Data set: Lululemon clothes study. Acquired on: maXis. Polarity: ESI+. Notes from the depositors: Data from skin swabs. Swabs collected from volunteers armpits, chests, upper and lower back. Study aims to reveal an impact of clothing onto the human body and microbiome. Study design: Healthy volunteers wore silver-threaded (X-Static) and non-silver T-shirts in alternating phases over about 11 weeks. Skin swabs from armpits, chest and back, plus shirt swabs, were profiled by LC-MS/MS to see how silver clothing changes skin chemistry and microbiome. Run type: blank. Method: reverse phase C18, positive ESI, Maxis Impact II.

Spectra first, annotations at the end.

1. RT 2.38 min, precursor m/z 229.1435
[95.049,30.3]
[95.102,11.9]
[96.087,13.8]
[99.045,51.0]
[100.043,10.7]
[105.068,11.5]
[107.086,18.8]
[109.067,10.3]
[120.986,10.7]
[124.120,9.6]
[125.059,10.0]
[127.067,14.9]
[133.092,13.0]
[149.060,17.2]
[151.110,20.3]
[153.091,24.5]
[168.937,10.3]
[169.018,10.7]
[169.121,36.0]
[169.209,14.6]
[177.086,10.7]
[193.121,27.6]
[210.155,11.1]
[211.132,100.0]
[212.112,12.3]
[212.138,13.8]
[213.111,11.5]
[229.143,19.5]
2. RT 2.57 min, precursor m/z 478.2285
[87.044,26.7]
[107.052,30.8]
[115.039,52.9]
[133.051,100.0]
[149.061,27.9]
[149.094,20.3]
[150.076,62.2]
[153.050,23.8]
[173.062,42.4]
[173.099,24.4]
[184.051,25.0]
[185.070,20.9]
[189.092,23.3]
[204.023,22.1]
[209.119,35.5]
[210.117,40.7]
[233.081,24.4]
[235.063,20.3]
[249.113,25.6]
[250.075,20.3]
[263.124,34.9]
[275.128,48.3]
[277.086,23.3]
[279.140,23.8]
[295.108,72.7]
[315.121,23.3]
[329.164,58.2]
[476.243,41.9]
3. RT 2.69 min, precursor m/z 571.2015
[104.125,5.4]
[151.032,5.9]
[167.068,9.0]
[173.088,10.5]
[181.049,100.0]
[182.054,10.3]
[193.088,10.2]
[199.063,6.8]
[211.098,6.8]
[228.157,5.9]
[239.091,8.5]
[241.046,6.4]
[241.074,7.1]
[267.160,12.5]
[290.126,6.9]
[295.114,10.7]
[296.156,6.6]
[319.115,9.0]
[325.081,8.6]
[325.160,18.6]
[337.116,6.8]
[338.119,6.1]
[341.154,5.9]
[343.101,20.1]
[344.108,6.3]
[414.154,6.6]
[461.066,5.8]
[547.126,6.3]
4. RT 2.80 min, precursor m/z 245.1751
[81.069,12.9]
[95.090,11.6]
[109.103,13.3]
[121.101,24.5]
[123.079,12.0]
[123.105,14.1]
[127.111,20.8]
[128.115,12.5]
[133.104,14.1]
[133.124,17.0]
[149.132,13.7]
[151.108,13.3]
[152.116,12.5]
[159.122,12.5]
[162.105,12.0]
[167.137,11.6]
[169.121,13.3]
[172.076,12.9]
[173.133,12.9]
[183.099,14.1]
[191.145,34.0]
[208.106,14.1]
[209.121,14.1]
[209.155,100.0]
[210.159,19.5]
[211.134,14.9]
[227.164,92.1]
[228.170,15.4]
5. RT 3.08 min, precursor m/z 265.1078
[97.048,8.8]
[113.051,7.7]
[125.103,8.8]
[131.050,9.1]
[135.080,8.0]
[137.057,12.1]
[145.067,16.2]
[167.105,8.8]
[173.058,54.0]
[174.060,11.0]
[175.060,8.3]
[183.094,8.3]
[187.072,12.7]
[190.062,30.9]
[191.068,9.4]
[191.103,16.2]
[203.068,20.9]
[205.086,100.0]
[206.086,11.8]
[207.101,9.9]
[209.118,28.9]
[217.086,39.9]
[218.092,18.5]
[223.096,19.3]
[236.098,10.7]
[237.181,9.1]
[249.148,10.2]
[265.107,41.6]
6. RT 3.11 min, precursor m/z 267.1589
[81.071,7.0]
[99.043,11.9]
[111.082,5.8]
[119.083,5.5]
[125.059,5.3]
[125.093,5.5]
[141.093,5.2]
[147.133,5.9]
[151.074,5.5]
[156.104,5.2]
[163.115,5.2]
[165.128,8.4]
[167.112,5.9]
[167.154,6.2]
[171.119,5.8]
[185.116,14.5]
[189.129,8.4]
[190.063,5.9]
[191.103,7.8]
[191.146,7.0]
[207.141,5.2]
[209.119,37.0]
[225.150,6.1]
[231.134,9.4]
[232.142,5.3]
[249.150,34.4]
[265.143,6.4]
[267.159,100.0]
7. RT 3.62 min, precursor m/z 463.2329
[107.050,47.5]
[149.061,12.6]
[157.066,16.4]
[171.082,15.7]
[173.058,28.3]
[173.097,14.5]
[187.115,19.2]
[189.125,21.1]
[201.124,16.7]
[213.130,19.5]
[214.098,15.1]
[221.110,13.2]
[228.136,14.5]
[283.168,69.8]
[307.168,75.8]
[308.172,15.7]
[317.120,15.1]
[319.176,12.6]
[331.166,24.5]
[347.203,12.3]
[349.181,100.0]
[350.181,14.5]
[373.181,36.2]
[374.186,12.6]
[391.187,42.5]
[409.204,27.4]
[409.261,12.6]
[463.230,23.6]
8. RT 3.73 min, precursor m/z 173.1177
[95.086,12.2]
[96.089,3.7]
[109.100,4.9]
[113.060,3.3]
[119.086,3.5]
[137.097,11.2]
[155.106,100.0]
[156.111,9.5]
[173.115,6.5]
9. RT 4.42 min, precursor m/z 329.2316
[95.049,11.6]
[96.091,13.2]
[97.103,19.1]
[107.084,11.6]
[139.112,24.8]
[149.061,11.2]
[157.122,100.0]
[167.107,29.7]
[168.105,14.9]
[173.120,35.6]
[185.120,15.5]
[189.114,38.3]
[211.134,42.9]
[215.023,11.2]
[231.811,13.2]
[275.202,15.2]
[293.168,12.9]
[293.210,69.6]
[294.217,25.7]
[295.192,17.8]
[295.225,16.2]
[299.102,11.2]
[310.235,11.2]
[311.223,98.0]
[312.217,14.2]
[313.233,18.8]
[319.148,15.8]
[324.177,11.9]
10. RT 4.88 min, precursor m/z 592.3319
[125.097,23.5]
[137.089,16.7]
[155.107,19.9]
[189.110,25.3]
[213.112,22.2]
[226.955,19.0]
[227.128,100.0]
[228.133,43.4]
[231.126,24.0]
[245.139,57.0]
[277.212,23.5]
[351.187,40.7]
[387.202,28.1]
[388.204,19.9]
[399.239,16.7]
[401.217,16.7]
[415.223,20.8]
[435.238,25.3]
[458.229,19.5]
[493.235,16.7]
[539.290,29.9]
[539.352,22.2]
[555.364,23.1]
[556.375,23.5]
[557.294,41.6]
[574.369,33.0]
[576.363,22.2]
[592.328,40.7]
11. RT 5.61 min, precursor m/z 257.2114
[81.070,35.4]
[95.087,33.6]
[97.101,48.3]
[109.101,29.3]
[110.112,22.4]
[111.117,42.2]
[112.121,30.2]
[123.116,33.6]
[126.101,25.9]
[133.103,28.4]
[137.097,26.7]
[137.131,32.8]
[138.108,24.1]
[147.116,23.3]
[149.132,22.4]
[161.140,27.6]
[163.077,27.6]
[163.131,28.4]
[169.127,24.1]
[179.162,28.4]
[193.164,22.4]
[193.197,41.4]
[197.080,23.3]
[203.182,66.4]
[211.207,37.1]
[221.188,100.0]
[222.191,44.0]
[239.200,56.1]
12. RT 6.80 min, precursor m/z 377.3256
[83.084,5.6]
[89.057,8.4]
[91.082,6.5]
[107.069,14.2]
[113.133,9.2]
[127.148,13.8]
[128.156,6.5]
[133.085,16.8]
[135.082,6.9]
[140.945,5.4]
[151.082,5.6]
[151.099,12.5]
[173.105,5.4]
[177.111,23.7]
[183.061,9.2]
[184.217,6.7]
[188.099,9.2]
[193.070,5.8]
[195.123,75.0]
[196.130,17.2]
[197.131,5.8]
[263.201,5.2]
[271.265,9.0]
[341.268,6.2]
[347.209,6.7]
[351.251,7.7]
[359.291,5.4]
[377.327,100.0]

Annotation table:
1 (229.1435): Composition C12H21O4+; not identified further.
Peak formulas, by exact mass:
m/z 229.143 C12H21O4+ precursor
m/z 213.111 C11H17O4+ loss of CH4
m/z 211.132 C12H19O3+ loss of H2O
m/z 193.121 C12H17O2+ loss of 2 H2O
m/z 169.121 C10H17O2+ loss of C2H4O2
m/z 153.091 C9H13O2+ loss of C3H8O2
m/z 149.060 C9H9O2+ loss of C3H12O2
m/z 125.059 C7H9O2+
m/z 109.067 C7H9O+
m/z 107.086 C8H11+
m/z 105.068 C8H9+
m/z 99.045 C5H7O2+
m/z 95.049 C6H7O+
2 (478.2285): Composition C21H36NO11+; not identified further.
Peak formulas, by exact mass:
m/z 315.121 C18H19O5+
m/z 249.113 C14H17O4+
m/z 233.081 C13H13O4+
m/z 209.119 C12H17O3+
m/z 189.092 C12H13O2+
m/z 150.076 C5H12NO4+
m/z 149.061 C9H9O2+
m/z 133.051 C5H9O4+
m/z 115.039 C5H7O3+
m/z 87.044 C4H7O2+
3 (571.2015): No confident match or formula.
4 (245.1751): Tentative composition C13H25O4+.
Peak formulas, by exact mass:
m/z 227.164 C13H23O3+ loss of H2O
m/z 211.134 C12H19O3+ loss of CH6O
m/z 209.155 C13H21O2+ loss of 2 H2O
m/z 191.145 C13H19O+ loss of 3 H2O
m/z 173.133 C13H17+ loss of H8O4
m/z 169.121 C10H17O2+ loss of C3H8O2
m/z 149.132 C11H17+ loss of C2H8O4
m/z 127.111 C8H15O+
m/z 123.079 C8H11O+
m/z 121.101 C9H13+
m/z 109.103 C8H13+
m/z 81.069 C6H9+
5 (265.1078): Composition C14H17O5+; not identified further.
Peak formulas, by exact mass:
m/z 265.107 C14H17O5+ precursor
m/z 223.096 C12H15O4+ loss of C2H2O
m/z 217.086 C13H13O3+ loss of CH4O2
m/z 209.118 C12H17O3+ loss of C2O2
m/z 207.101 C12H15O3+ loss of C2H2O2
m/z 205.086 C12H13O3+ loss of C2H4O2
m/z 203.068 C12H11O3+ loss of C2H6O2
m/z 173.058 C11H9O2+ loss of C3H8O3
m/z 167.105 C10H15O2+ loss of C4H2O3
m/z 145.067 C10H9O+
m/z 135.080 C9H11O+
m/z 131.050 C9H7O+
Ranked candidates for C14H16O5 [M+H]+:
COC(=O)C=CC=Cc1cc(OC)c(O)c(OC)c1 (13%)
something else (87%)
6 (267.1589): Composition C15H23O4+; not identified further.
Peak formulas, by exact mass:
m/z 267.159 C15H23O4+ precursor
m/z 249.150 C15H21O3+ loss of H2O
m/z 225.150 C13H21O3+ loss of C2H2O
m/z 209.119 C12H17O3+ loss of C3H6O
m/z 189.129 C13H17O+ loss of C2H6O3
m/z 185.116 C10H17O3+ loss of C5H6O
m/z 171.119 C13H15+ loss of C2H8O4
m/z 165.128 C11H17O+
m/z 151.074 C9H11O2+
m/z 141.093 C8H13O2+
m/z 125.059 C7H9O2+
m/z 111.082 C7H11O+
m/z 99.043 C5H7O2+
m/z 81.071 C6H9+
7 (463.2329): C25H35O8+; most likely C25H34O8 as [M+H]+. No structure assigned.
Peak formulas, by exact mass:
m/z 463.230 C25H35O8+ precursor
m/z 409.204 C25H29O5+ loss of 3 H2O
m/z 391.187 C25H27O4+ loss of H8O4
m/z 373.181 C25H25O3+ loss of H10O5
m/z 349.181 C23H25O3+
m/z 331.166 C23H23O2+
m/z 319.176 C15H27O7+
m/z 317.120 C14H21O8+
m/z 283.168 C19H23O2+
m/z 213.130 C15H17O+
m/z 189.125 C13H17O+
m/z 173.097 C12H13O+
m/z 171.082 C12H11O+
m/z 157.066 C11H9O+
m/z 149.061 C9H9O2+
m/z 107.050 C7H7O+
Ranked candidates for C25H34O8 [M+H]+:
OCC1OC(OC(CCCCc2ccc(O)cc2)CCc2ccc(O)cc2)C(O)C(O)C1O (10%)
something else (90%)
8 (173.1177): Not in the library, but it fragments like delta-Decalactone (CCCCCC1CCCC(=O)O1) offset by +1.9793 = +O -CH2. Likely C9H16O3, observed as [M+H]+. The formula is firmer than the structure.
Peak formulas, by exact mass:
m/z 155.106 C9H15O2+ loss of H2O
m/z 137.097 C9H13O+ loss of 2 H2O
m/z 109.100 C8H13+ loss of CH2O2 + H2O
m/z 95.086 C7H11+ loss of C2H6O3
9 (329.2316): Tentative composition C18H33O5+.
Peak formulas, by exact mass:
m/z 311.223 C18H31O4+ loss of H2O
m/z 295.192 C17H27O4+ loss of CH6O
m/z 293.210 C18H29O3+ loss of 2 H2O
m/z 275.202 C18H27O2+ loss of 3 H2O
m/z 211.134 C12H19O3+
m/z 189.114 C9H17O4+
m/z 167.107 C10H15O2+
m/z 157.122 C9H17O2+
m/z 149.061 C9H9O2+
m/z 139.112 C9H15O+
m/z 107.084 C8H11+
m/z 97.103 C7H13+
m/z 95.049 C6H7O+
10 (592.3319): Composition C28H50NO12+; not identified further. This ion alone may not settle the call.
Peak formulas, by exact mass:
m/z 592.328 C28H50NO12+ precursor
m/z 557.294 C28H45O11+ loss of H2O + NH3
m/z 539.290 C28H43O10+ loss of 2 H2O + NH3
m/z 401.217 C20H33O8+
m/z 399.239 C21H35O7+
m/z 387.202 C19H31O8+
m/z 245.139 C12H21O5+
m/z 227.128 C12H19O4+
m/z 213.112 C11H17O4+
m/z 155.107 C9H15O2+
m/z 125.097 C8H13O+
11 (257.2114): Composition C15H29O3+; not identified further.
Peak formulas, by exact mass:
m/z 239.200 C15H27O2+ loss of H2O
m/z 221.188 C15H25O+ loss of 2 H2O
m/z 211.207 C14H27O+ loss of CH2O2
m/z 203.182 C15H23+ loss of 3 H2O
m/z 193.197 C14H25+ loss of CH2O2 + H2O
m/z 137.131 C10H17+
m/z 137.097 C9H13O+
m/z 133.103 C10H13+
m/z 123.116 C9H15+
m/z 111.117 C8H15+
m/z 109.101 C8H13+
m/z 97.101 C7H13+
m/z 95.087 C7H11+
m/z 81.070 C6H9+
12 (377.3256): C21H45O5+; most likely C21H44O5 as [M+H]+. No structure assigned. Likely class: Organooxygen compounds.
Peak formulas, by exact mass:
m/z 377.327 C21H45O5+ precursor
m/z 271.265 C17H35O2+
m/z 195.123 C8H19O5+
m/z 135.082 C9H11O+
m/z 127.148 C9H19+
m/z 113.133 C8H17+
m/z 107.069 C4H11O3+
m/z 83.084 C6H11+
Ranked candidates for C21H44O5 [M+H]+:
2-[2-[2-(2-tridecoxyethoxy)ethoxy]ethoxy]ethanol, CCCCCCCCCCCCCOCCOCCOCCOCCO (32%)
2-[2-[2-(2-tridecan-5-yloxyethoxy)ethoxy]ethoxy]ethanol, CCCCCCCCC(CCCC)OCCOCCOCCOCCO (9%)
2-[2-[2-(2-tridecan-7-yloxyethoxy)ethoxy]ethoxy]ethanol, CCCCCCC(CCCCCC)OCCOCCOCCOCCO (7%)
2-[2-[2-(2-tridecan-6-yloxyethoxy)ethoxy]ethoxy]ethanol, CCCCCCCC(CCCCC)OCCOCCOCCOCCO (7%)
1-[2-[2-[2-(2-hexoxyethoxy)ethoxy]ethoxy]ethoxy]heptane, CCCCCCCOCCOCCOCCOCCOCCCCCC (5%)
something else (40%)
